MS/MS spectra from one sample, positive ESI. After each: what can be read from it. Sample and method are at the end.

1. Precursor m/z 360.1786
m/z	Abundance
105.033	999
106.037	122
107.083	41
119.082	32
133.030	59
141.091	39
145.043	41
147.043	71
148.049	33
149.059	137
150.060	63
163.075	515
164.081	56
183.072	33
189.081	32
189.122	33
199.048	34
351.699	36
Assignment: Ion formula C20H26NO5+; adduct and structure open. (p = 0.93). tR 6.0 min.
Peak formulas, by exact mass: 105.033 = C7H5O+ | 147.043 = C9H7O2+ | 149.059 = C9H9O2+ | 163.075 = C10H11O2+

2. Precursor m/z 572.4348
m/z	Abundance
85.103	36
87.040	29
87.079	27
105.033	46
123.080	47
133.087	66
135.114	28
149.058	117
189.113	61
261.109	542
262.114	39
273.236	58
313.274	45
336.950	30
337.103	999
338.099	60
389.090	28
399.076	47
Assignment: Unknown. tR 6.5 min.

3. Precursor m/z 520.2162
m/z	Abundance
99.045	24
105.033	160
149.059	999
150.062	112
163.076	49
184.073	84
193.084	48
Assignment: Likely formula C26H30O10 ([M+NH4]+, ion C26H34NO10+). Likely class: Benzene and substituted derivatives. (p = 0.97). tR 6.5 min.
Chance of each structure for C26H30O10 [M+NH4]+: O=C(CCC(=O)OCCOCCOC(=O)c1ccccc1)OCCOCCOC(=O)c1ccccc1 (in silico) 0.23 | not listed 0.77
Peak formulas, by exact mass: 105.033 = C7H5O+ | 149.059 = C9H9O2+

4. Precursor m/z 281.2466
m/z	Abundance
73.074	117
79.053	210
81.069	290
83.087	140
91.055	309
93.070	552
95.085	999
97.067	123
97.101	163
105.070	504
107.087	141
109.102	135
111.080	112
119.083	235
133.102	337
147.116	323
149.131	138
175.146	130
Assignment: Ion formula C18H33O2+; adduct and structure open. (p = 1.00). tR 7.2 min.
Peak formulas, by exact mass: 79.053 = C6H7+ | 81.069 = C6H9+ | 93.070 = C7H9+ | 95.085 = C7H11+ | 97.101 = C7H13+ | 105.070 = C8H9+ | 111.080 = C7H11O+ | 133.102 = C10H13+ | 147.116 = C11H15+

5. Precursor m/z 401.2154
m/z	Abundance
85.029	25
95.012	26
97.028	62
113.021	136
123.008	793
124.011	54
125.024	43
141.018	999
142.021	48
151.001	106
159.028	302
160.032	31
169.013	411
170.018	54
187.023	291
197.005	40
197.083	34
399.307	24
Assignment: Likely formula C20H32O8 ([M+H]+, ion C20H33O8+). Likely class: Carboxylic acids and derivatives. (p = 0.91). tR 7.3 min.
Peak formulas, by exact mass: 97.028 = C5H5O2+ | 141.018 = C6H5O4+ | 159.028 = C6H7O5+ | 169.013 = C7H5O5+ | 187.023 = C7H7O6+

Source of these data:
Species: Homo sapiens
Mass spectrometer: maXis
Study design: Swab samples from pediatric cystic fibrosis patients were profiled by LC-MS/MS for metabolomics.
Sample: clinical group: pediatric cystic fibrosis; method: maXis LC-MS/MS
Study: Pediatric CF samples
Repository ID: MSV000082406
